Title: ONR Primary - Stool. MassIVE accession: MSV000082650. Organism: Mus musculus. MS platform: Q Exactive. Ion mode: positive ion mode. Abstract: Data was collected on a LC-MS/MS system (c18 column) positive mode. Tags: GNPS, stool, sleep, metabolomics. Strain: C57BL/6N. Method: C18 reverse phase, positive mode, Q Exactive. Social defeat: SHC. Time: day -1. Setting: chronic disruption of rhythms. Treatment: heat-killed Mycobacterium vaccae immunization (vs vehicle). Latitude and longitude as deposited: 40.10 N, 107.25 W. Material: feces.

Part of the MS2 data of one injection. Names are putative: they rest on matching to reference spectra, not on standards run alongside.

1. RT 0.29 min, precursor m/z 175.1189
60.056 (647), 70.065 (999, C4H8N+ (loss of C2H7N3O2)), 98.975 (171), 116.071 (617, C5H10NO2+ (loss of CH5N3)), 116.986 (160), 130.097 (256, C5H12N3O+ (loss of CH3NO)), 134.996 (103), 150.991 (101), 158.092 (207, C6H12N3O2+ (loss of NH3)), 175.119 (658, precursor)
ID: C6H14N4O2, [M+H]+: Arginine or an isomer (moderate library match). N=C(N)NCCCC(N)C(=O)O

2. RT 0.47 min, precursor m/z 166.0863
84.960 (83), 103.054 (30), 105.034 (22), 107.049 (25), 120.081 (999, C8H10N+ (loss of CH2O2)), 121.065 (88, C8H9O+ (loss of CH3NO)), 131.049 (24), 142.967 (205), 161.013 (24), 166.085 (44, precursor)
ID: Ion formula C9H12NO2+; adduct and structure open. (p = 1.00)

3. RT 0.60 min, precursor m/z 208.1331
59.984 (59), 68.010 (64), 83.085 (68, C6H11+ (loss of C6H7NO2)), 103.054 (109, C8H7+ (loss of C4H11NO2)), 131.050 (248, C9H7O+ (loss of C3H11NO)), 149.059 (393, C9H9O2+ (loss of C3H9N)), 208.133 (999, precursor)
ID: Ion formula C12H18NO2+; adduct and structure open. (p = 1.00)

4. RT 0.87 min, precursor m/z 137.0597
52.909 (30), 56.965 (199), 81.070 (84, C6H9+ (loss of C2O2)), 109.065 (142, C7H9O+ (loss of CO)), 114.971 (66), 122.036 (235, C7H6O2+•), 137.060 (999, precursor)
ID: Ion formula C8H9O2+; adduct and structure open. (p = 1.00)

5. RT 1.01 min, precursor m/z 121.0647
53.039 (81, C4H5+ (loss of C4H4O)), 84.960 (64), 91.054 (289, C7H7+ (loss of CH2O)), 93.070 (430, C7H9+ (loss of CO)), 95.049 (65, C6H7O+ (loss of C2H2)), 97.008 (138), 99.003 (26), 103.054 (349, C8H7+ (loss of H2O)), 116.966 (14), 121.065 (999, precursor)
ID: Ion formula C8H9O+; adduct and structure open. (p = 1.00)

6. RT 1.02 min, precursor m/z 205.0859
55.018 (42, C3H3O+ (loss of C9H10O2)), 84.960 (67), 99.972 (63), 131.085 (310, C10H11+ (loss of C2H2O3)), 141.070 (137, C11H9+ (loss of CH2O2 + H2O)), 144.057 (72), 159.081 (742, C11H11O+ (loss of CH2O2)), 169.064 (82, C12H9O+ (loss of 2 H2O)), 187.075 (999, C12H11O2+ (loss of H2O)), 205.086 (368, precursor)
ID: C12H13O3+; most likely C12H12O3 as [M+H]+. No structure assigned. (p = 0.86).
Structure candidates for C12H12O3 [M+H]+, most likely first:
  3-butylidene-7-hydroxyphthalide, CCCC=C1OC(=O)c2c(O)cccc21, p=0.07
  3-butylidene-4-hydroxy-2-benzofuran-1-one, CCCC=C1OC(=O)c2cccc(O)c21, p=0.05
  none of these, p=0.88

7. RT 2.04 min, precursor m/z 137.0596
56.965 (26), 58.054 (26), 78.950 (24), 81.070 (32, C6H9+ (loss of C2O2)), 114.971 (51), 122.036 (210, C7H6O2+•), 127.934 (27), 137.060 (999, precursor)
ID: Ion formula C8H9O2+; adduct and structure open. (p = 0.97)

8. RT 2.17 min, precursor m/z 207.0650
91.054 (369, C7H7+ benzyl/tropylium), 119.049 (750, C8H7O+ (loss of C3H4O3)), 132.021 (21), 147.044 (663, C9H7O2+ coumaroyl acylium), 157.040 (25), 164.046 (32), 175.039 (999, C10H7O3+ (loss of CH4O)), 179.070 (71, C10H11O3+ (loss of CO)), 192.042 (259, C10H8O4+•), 207.065 (686, precursor)
ID: [M+H-H2O]+, C11H12O5, COc1cc(C=CC(=O)O)cc(OC)c1O, Sinapic acid [level 2]

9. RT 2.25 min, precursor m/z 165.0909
72.974 (21), 79.055 (29), 105.070 (696, C8H9+ (loss of C2H4O2)), 123.080 (24), 133.065 (999, C9H9O+ (loss of CH4O)), 134.068 (32), 137.060 (906, C8H9O2+ (loss of C2H4)), 142.967 (143), 150.068 (31), 165.091 (476, precursor)
ID: Ion formula C10H13O2+; adduct and structure open. Class: Phenols. (p = 1.00)

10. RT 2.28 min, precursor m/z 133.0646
55.018 (78, C3H3O+ (loss of C6H6)), 79.054 (140, C6H7+ (loss of C3H2O)), 91.054 (26), 103.054 (107, C8H7+ (loss of CH2O)), 105.070 (999, C8H9+ (loss of CO)), 106.073 (26), 133.065 (551, precursor)
ID: Ion formula C9H9O+; adduct and structure open. Possibly formed in the source. (p = 1.00) Possibly an in-source product of 9.

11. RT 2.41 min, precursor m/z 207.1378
95.086 (462, C7H11+ (loss of C6H8O2)), 105.070 (121, C8H9+ (loss of C5H10O2)), 119.086 (258, C9H11+ (loss of C4H8O2)), 121.101 (85, C9H13+ (loss of C4H6O2)), 123.080 (539, C8H11O+ (loss of C5H8O)), 147.117 (416, C11H15+ (loss of C2H4O2)), 149.096 (622, C10H13O+ (loss of C3H6O)), 161.132 (266, C12H17+ (loss of CH2O2)), 189.127 (316, C13H17O+ (loss of H2O)), 207.138 (999, precursor)
ID: Ion formula C13H19O2+; adduct and structure open. (p = 0.99)

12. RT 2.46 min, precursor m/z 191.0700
73.980 (68), 80.965 (72), 92.030 (68), 103.054 (262, C8H7+ (loss of C3H4O3)), 114.107 (70), 118.041 (256, C8H6O+•), 131.049 (421, C9H7O+ (loss of C2H4O2)), 163.076 (496, C10H11O2+ (loss of CO)), 176.047 (290, C10H8O3+•), 191.070 (999, precursor)
ID: Ion formula C11H11O3+; adduct and structure open. (p = 1.00)
